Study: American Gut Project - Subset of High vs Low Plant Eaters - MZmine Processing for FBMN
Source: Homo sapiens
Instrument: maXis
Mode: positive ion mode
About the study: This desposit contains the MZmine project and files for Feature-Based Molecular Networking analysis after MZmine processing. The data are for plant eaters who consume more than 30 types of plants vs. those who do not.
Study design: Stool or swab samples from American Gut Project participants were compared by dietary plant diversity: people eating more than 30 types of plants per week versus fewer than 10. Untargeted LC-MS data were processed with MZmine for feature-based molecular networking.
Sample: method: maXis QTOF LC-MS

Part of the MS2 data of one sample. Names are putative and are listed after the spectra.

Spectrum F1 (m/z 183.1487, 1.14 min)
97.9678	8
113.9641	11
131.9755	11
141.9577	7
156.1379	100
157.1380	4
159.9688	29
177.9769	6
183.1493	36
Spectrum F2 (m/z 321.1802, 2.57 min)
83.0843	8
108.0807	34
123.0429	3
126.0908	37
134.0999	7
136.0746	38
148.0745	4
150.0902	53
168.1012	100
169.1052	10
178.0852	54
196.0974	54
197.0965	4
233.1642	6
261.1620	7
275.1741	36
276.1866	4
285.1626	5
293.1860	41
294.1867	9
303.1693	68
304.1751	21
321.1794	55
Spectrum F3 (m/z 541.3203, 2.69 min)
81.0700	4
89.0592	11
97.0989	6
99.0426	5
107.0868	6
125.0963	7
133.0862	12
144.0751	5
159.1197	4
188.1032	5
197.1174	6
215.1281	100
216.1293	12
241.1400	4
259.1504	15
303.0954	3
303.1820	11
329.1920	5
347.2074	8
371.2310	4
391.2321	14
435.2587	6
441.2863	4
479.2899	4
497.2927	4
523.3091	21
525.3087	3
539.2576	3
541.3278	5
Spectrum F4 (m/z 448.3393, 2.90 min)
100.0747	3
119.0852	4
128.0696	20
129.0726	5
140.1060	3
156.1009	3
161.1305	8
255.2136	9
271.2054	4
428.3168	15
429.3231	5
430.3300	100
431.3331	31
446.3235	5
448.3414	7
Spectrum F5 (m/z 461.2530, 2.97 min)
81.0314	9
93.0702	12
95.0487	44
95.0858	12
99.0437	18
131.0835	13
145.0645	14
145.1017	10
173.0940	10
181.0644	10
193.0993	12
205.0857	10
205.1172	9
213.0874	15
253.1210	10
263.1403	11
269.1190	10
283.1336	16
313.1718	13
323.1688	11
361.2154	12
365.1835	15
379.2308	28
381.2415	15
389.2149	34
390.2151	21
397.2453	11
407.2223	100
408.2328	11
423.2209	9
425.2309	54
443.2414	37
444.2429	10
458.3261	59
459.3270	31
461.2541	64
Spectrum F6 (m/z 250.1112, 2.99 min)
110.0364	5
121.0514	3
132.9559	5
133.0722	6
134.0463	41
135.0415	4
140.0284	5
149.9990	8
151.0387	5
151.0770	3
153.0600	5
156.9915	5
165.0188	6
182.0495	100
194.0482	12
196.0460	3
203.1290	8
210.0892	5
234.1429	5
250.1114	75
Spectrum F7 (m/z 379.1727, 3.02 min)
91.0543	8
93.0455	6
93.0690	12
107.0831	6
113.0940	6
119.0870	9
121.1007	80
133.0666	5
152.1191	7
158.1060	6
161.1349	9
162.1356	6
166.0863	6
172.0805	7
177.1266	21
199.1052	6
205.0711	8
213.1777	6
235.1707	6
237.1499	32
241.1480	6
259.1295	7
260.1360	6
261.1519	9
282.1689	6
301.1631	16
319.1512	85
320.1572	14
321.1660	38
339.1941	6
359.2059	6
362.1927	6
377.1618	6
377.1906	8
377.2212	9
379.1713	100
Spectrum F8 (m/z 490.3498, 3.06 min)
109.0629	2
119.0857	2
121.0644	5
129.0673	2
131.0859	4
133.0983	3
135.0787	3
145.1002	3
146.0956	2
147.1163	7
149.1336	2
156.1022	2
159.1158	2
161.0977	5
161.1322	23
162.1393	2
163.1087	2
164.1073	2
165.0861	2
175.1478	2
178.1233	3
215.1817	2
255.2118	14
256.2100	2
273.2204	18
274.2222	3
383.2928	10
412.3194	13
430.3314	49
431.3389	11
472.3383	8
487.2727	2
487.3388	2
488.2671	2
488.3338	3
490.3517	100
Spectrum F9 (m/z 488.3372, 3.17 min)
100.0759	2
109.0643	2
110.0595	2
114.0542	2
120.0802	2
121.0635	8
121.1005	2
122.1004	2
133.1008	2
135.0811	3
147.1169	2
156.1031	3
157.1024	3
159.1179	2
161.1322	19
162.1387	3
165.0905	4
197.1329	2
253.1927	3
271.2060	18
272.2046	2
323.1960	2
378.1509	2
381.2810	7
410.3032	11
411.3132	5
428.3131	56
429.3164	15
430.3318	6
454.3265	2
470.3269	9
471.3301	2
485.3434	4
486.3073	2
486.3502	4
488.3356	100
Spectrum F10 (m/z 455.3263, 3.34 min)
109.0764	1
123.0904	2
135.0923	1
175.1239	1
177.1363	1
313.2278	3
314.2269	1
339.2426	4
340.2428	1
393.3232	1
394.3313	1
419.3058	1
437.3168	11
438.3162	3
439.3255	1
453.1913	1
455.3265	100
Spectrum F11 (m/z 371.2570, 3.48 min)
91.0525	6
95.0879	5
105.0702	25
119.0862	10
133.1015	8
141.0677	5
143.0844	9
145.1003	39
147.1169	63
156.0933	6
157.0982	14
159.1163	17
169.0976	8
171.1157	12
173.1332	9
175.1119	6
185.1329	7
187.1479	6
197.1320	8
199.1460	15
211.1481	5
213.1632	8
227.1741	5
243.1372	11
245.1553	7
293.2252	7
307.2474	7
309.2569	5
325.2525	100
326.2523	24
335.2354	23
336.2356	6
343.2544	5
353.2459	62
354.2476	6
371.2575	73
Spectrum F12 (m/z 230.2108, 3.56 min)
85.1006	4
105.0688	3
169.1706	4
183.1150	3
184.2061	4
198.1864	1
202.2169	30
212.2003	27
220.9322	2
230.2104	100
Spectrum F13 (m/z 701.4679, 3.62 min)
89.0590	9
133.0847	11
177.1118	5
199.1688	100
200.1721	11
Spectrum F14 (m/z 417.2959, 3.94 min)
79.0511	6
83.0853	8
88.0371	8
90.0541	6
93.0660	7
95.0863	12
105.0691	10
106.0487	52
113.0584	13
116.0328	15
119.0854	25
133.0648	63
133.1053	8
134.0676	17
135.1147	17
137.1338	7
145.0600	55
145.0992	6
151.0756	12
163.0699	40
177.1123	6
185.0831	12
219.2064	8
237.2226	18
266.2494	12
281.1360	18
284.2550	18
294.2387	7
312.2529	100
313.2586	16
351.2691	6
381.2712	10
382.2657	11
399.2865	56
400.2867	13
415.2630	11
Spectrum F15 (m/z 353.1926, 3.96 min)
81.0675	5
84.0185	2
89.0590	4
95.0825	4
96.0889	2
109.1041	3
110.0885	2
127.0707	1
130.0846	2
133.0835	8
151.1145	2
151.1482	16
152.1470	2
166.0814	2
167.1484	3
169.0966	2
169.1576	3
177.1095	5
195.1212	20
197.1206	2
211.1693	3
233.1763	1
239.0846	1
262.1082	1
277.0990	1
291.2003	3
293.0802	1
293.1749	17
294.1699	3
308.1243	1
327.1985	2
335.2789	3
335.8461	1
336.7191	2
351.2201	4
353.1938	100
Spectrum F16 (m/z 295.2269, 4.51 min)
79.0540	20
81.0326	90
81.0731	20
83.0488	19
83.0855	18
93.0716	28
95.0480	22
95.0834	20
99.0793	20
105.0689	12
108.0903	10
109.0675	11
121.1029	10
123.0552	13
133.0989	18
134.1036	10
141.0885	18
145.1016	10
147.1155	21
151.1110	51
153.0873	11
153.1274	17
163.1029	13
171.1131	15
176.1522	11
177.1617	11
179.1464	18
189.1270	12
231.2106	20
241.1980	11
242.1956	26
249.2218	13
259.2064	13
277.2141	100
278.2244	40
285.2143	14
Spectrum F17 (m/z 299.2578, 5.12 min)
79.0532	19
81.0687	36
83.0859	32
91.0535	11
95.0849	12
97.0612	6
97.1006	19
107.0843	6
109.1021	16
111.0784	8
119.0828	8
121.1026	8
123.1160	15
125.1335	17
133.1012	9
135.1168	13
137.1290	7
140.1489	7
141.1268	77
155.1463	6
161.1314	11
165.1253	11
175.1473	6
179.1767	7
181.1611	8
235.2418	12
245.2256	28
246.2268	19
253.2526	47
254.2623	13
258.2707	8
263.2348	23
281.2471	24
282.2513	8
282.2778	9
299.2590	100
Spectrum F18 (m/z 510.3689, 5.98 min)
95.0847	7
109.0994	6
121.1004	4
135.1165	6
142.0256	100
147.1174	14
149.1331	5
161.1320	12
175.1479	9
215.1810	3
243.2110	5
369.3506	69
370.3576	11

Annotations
F1 (183.1487): Ion C10H19N2O+, likely [M+H]+ of C10H18N2O; structure open.
Peak assignments: 183.1493 = C10H19N2O+ (precursor); 156.1379 = C9H18NO+
F2 (321.1802): Ion C17H25N2O4+, likely [M+H]+ of C17H24N2O4; structure open.
Peak assignments: 321.1794 = C17H25N2O4+ (precursor); 303.1693 = C17H23N2O3+; 293.1860 = C16H25N2O3+; 275.1741 = C16H23N2O2+; 233.1642 = C14H21N2O+; 196.0974 = C10H14NO3+; 178.0852 = C10H12NO2+; 168.1012 = C9H14NO2+; 150.0902 = C9H12NO+; 136.0746 = C8H10NO+; 126.0908 = C7H12NO+; 108.0807 = C7H10N+; 83.0843 = C6H11+
F3 (541.3203): Ion C25H49O12+, likely [M+H]+ of C25H48O12; structure open.
Peak assignments: 523.3091 = C25H47O11+; 435.2587 = C21H39O9+; 391.2321 = C19H35O8+; 347.2074 = C17H31O7+; 215.1281 = C11H19O4+; 197.1174 = C11H17O3+; 133.0862 = C6H13O3+; 125.0963 = C8H13O+; 89.0592 = C4H9O2+
Chance of each structure for C25H48O12 [M+H]+: O=C(O)CCCCCCCC(=O)OCCOCCOCCOCCOCCOCCOCCOCCO (in silico): 0.19; other: 0.81
F4 (448.3393): The ion is C27H46NO4+. Likely class: Steroids and steroid derivatives.
Peak assignments: 448.3414 = C27H46NO4+ (precursor); 430.3300 = C27H44NO3+; 128.0696 = C6H10NO2+
F5 (461.2530): The ion is C26H37O7+.
Peak assignments: 461.2541 = C26H37O7+ (precursor); 443.2414 = C26H35O6+; 425.2309 = C26H33O5+; 407.2223 = C26H31O4+; 390.2151 = C26H30O3+•; 381.2415 = C25H33O3+; 361.2154 = C25H29O2+; 283.1336 = C18H19O3+; 253.1210 = C17H17O2+; 205.0857 = C12H13O3+; 193.0993 = C15H13+; 181.0644 = C13H9O+; 145.1017 = C11H13+; 145.0645 = C10H9O+; 99.0437 = C5H7O2+; 95.0858 = C7H11+; 95.0487 = C6H7O+; 93.0702 = C7H9+
F6 (250.1112): Ion C11H16N5S+, likely [M+H]+ of C11H15N5S; structure open. Likely class: Imidazopyrimidines.
Peak assignments: 250.1114 = C11H16N5S+ (precursor); 203.1290 = C11H15N4+; 194.0482 = C7H8N5S+; 182.0495 = C6H8N5S+; 134.0463 = C5H4N5+
Chance of each structure for C11H15N5S [M+H]+: N-(3-methylbut-2-enyl)-2-methylsulfanyl-7H-purin-6-amine, CSc1nc(NCC=C(C)C)c2[nH]cnc2n1: 0.34; other: 0.66
F7 (379.1727): Ion C18H28NaO7+, likely [M+Na]+ of C18H28O7; structure open. Likely class: Carboxylic acids and derivatives.
Peak assignments: 379.1713 = C18H28NaO7+ (precursor); 321.1660 = C16H26NaO5+; 319.1512 = C16H24NaO5+; 259.1295 = C14H20NaO3+; 205.0711 = C8H13O6+; 177.1266 = C12H17O+; 121.1007 = C9H13+; 93.0690 = C7H9+; 91.0543 = C7H7+
F8 (490.3498): Ion C29H48NO5+, likely [M+H]+ of C29H47NO5; structure open.
Peak assignments: 490.3517 = C29H48NO5+ (precursor); 472.3383 = C29H46NO4+; 431.3389 = C27H45NO3+•; 430.3314 = C27H44NO3+; 412.3194 = C27H42NO2+; 383.2928 = C26H39O2+; 273.2204 = C19H29O+; 175.1478 = C13H19+; 164.1073 = C10H14NO+; 161.1322 = C12H17+; 159.1158 = C12H15+; 147.1163 = C11H15+; 145.1002 = C11H13+; 131.0859 = C10H11+; 121.0644 = C8H9O+; 119.0857 = C9H11+
Chance of each structure for C29H47NO5 [M+H]+: CC(=O)OC1CC(CO)CNC12OC1CC3C4CCC5CC(O)CCC5(C)C4CCC3(C)C1C2C (in silico): 0.15; CC(=O)OC1CCC2(C)C(CCC3C2CCC2(C)C3CC3OC4(NCC(CO)CC4O)C(C)C32)C1 (in silico): 0.03; other: 0.82
F9 (488.3372): Ion C29H46NO5+, likely [M+H]+ of C29H45NO5; structure open. Likely class: Steroids and steroid derivatives.
Peak assignments: 488.3356 = C29H46NO5+ (precursor); 470.3269 = C29H44NO4+; 430.3318 = C27H44NO3+; 428.3131 = C27H42NO3+; 410.3032 = C27H40NO2+; 271.2060 = C19H27O+; 253.1927 = C19H25+; 165.0905 = C10H13O2+; 161.1322 = C12H17+; 121.0635 = C8H9O+; 114.0542 = C5H8NO2+
F10 (455.3263): Formula C28H42N2O3 ([M+H]+), rings plus double bonds: 9. No structure assigned.
Peak assignments: 455.3265 = C28H43N2O3+ (precursor); 437.3168 = C28H41N2O2+; 419.3058 = C28H39N2O+; 393.3232 = C27H41N2+; 339.2426 = C22H31N2O+; 313.2278 = C20H29N2O+; 135.0923 = C8H11N2+; 123.0904 = C7H11N2+; 109.0764 = C6H9N2+
F11 (371.2570): The ion is C24H35O3+. Likely class: Steroids and steroid derivatives.
Peak assignments: 371.2575 = C24H35O3+ (precursor); 353.2459 = C24H33O2+; 335.2354 = C24H31O+; 325.2525 = C23H33O+; 309.2569 = C23H33+; 293.2252 = C22H29+; 243.1372 = C16H19O2+; 213.1632 = C16H21+; 211.1481 = C16H19+; 197.1320 = C15H17+; 187.1479 = C14H19+; 185.1329 = C14H17+; 175.1119 = C12H15O+; 171.1157 = C13H15+; 159.1163 = C12H15+; 147.1169 = C11H15+; 145.1003 = C11H13+; 143.0844 = C11H11+; 133.1015 = C10H13+; 105.0702 = C8H9+
F12 (230.2108): Ion C13H28NO2+, likely [M+H]+ of C13H27NO2; structure open.
Peak assignments: 230.2104 = C13H28NO2+ (precursor); 212.2003 = C13H26NO+; 202.2169 = C12H28NO+; 184.2061 = C12H26N+; 105.0688 = C8H9+; 85.1006 = C6H13+
F13 (701.4679): The ion is C34H69O14+. Likely class: Fatty Acyls.
Peak assignments: 199.1688 = C12H23O2+; 177.1118 = C8H17O4+; 133.0847 = C6H13O3+; 89.0590 = C4H9O2+
F14 (417.2959): Ion C21H41N2O6+, likely [M+H]+ of C21H40N2O6; structure open.
Peak assignments: 399.2865 = C21H39N2O5+; 381.2712 = C21H37N2O4+; 312.2529 = C18H34NO3+; 219.2064 = C11H27N2O2+; 185.0831 = C12H11NO+•; 163.0699 = C5H11N2O4+; 151.0756 = C9H11O2+; 145.0600 = C5H9N2O3+; 133.0648 = C9H9O+; 119.0854 = C9H11+; 116.0328 = C4H6NO3+; 113.0584 = C6H9O2+; 106.0487 = C3H8NO3+; 105.0691 = C8H9+; 93.0660 = C2H9N2O2+; 90.0541 = C3H8NO2+; 83.0853 = C6H11+
Chance of each structure for C21H40N2O6 [M+H]+: CCCCCCCCCCCCCC(O)CC(=O)NCC(=O)NC(CO)C(=O)O (in silico): 0.13; CC(C)CCCCCCCCCCC(O)CC(=O)NCC(=O)NC(CO)C(=O)O (in silico): 0.05; other: 0.82
F15 (353.1926): Ion C17H30NaO6+, likely [M+Na]+ of C17H30O6; structure open.
Peak assignments: 353.1938 = C17H30NaO6+ (precursor); 293.1749 = C17H25O4+; 211.1693 = C13H23O2+; 195.1212 = C8H19O5+; 169.1576 = C11H21O+; 151.1482 = C11H19+; 89.0590 = C4H9O2+
Chance of each structure for C17H30O6 [M+Na]+: CCCCCCCCC(OC(C)=O)C(COC(C)=O)OC(C)=O (in silico): 0.05; 2,2-bis(acetyloxymethyl)nonyl acetate, CCCCCCCC(COC(C)=O)(COC(C)=O)COC(C)=O: 0.05; other: 0.90
F16 (295.2269): The ion is C18H31O3+.
Peak assignments: 278.2244 = C18H30O2+•; 277.2141 = C18H29O2+; 259.2064 = C18H27O+; 249.2218 = C17H29O+; 231.2106 = C17H27+; 153.1274 = C10H17O+; 151.1110 = C10H15O+; 147.1155 = C11H15+; 145.1016 = C11H13+; 105.0689 = C8H9+; 99.0793 = C6H11O+; 95.0480 = C6H7O+; 83.0855 = C6H11+; 83.0488 = C5H7O+; 81.0326 = C5H5O+; 79.0540 = C6H7+
F17 (299.2578): The ion is C18H35O3+.
Peak assignments: 299.2590 = C18H35O3+ (precursor); 281.2471 = C18H33O2+; 263.2348 = C18H31O+; 253.2526 = C17H33O+; 245.2256 = C18H29+; 235.2418 = C17H31+; 161.1314 = C12H17+; 141.1268 = C9H17O+; 135.1168 = C10H15+; 133.1012 = C10H13+; 123.1160 = C9H15+; 107.0843 = C8H11+; 97.1006 = C7H13+; 95.0849 = C7H11+; 91.0535 = C7H7+; 83.0859 = C6H11+; 81.0687 = C6H9+; 79.0532 = C6H7+
F18 (510.3689): C29H52NO4P, [M+H]+, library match (level 2). SMILES O=P(O)(OCCN)OC1CCC2(C)C(=CCC3C2CCC2(C)C(C(C)CCCC(C)C)CCC32)C1.
Peak assignments: 369.3506 = C27H45+ (*C1CCC2(C)C(=CCC3C2CCC2(C)C(C(C)CCCC(C)C)CCC32)C1); 243.2110 = C18H27+; 175.1479 = C13H19+; 161.1320 = C12H17+; 142.0256 = C2H9NO4P+; 135.1165 = C10H15+; 121.1004 = C9H13+; 95.0847 = C7H11+
